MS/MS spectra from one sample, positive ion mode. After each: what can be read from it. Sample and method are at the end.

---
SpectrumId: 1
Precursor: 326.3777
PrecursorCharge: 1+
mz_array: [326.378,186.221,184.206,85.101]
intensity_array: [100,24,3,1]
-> [M]+ of C22H48N: Didecyl-dimethylammonium, CCCCCCCCCC[N+](C)(C)CCCCCCCCCC, or an isomer much like it. Confidence 0.95. RT 7.1 min.
Chance of each structure for C22H48N [M]+: Didecyl-dimethylammonium, CCCCCCCCCC[N+](C)(C)CCCCCCCCCC, p=95% | something else, p=5%
Fragment ions: 184.206 C12H26N+ (C10H22 lost) | 186.221 C12H28N+ (C10H20 lost) | 326.378 C22H48N+ precursor

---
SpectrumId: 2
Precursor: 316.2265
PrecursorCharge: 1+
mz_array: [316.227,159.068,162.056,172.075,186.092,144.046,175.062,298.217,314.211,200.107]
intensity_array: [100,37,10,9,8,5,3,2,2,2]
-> Likely formula C20H29NO2 ([M+H]+, ion C20H30NO2+). Likely class: Quinolines and derivatives. Confidence 0.98. RT 7.0 min.
Chance of each structure for C20H29NO2 [M+H]+: CCCCCCCCCCCc1cc(O)c2ccccc2[n+]1[O-] (in silico), p=13% | something else, p=87%
Fragment ions: 159.068 C10H9NO+• | 162.056 C9H8NO2+ (C11H22 lost) | 172.075 C11H10NO+ (C9H20O lost) | 200.107 C13H14NO+ (C7H16O lost) | 298.217 C20H28NO+ (H2O lost) | 316.227 C20H30NO2+ precursor

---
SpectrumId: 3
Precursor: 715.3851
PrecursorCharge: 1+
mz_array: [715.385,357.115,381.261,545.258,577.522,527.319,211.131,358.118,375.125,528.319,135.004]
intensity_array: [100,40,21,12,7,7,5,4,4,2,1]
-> Likely formula C34H60O14 ([M+Na]+, ion C34H60NaO14+). Likely class: Fatty Acyls. Confidence 0.99. RT 7.3 min.
Chance of each structure for C34H60O14 [M+Na]+: CCCCCCCC(CC(=O)O)OC(=O)CC(CCCCCCC)OC1OC(C)C(O)C(O)C1OC1OC(C)C(O)C(OC(C)=O)C1O (in silico), p=13% | CCCCCCCC(CC(=O)O)OC(=O)CC(CCCCCCC)OC1OC(C)C(O)C(O)C1OC1OC(C)C(OC(C)=O)C(O)C1O (in silico), p=4% | CCCCCCCC(CC(=O)O)OC(=O)CC(CCCCCCC)OC1OC(C)C(O)C(O)C1OC1OC(C)C(O)C(O)C1OC(C)=O (in silico), p=3% | something else, p=80%
Fragment ions: 211.131 C10H20NaO3+ | 357.115 C14H22NaO9+ | 375.125 C14H24NaO10+ | 381.261 C20H38NaO5+ | 715.385 C34H60NaO14+ precursor

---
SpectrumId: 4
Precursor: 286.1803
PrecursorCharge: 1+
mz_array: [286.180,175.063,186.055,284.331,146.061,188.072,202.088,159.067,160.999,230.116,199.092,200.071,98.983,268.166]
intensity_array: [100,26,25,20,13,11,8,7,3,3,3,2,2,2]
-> Likely formula C18H23NO2 ([M+H]+, ion C18H24NO2+). Confidence 0.94. RT 7.2 min.
Chance of each structure for C18H23NO2 [M+H]+: 1-hydroxy-2-(non-1-en-1-yl)quinolin-4-one, CCCCCCCC=Cc1cc(=O)c2ccccc2n1O, p=25% | CCCCCCCC=Cc1[nH]c2ccccc2c(=O)c1O (in silico), p=9% | something else, p=66%
Fragment ions: 146.061 C9H8NO+ (C9H16O lost) | 159.067 C10H9NO+• | 175.063 C10H9NO2+• | 186.055 C11H8NO2+ (C7H16 lost) | 200.071 C12H10NO2+ (C6H14 lost) | 286.180 C18H24NO2+ precursor

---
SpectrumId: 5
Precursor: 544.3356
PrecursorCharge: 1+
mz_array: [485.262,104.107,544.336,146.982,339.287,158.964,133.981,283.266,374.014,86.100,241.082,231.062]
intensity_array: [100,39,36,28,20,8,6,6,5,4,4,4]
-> C26H52NO7P, [M+Na]+: LPC 18:1 or an isomer (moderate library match). Class: lysophosphatidylcholine. RT 6.9 min.
Fragment ions: 104.107 C5H14NO+ | 146.982 C2H5NaO4P+ | 339.287 C19H40NaO3+ | 485.262 C23H43NaO7P+ (C3H9N lost) | 544.336 C26H52NNaO7P+ precursor

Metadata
Organism or sample type: Pseudomonas aeruginosa
Mass spectrometer: impact HD
Extract: ethyl acetate:methanol 1:1
Strain: mFLRO1
Origin: cystic fibrosis clinical isolate
Medium: dialyzed bovine submaxillary mucin SCFM2 artificial sputum medium
Time: 48 h
Dataset: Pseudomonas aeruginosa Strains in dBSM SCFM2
Keywords: strains, artificial sputum medium, workflow example
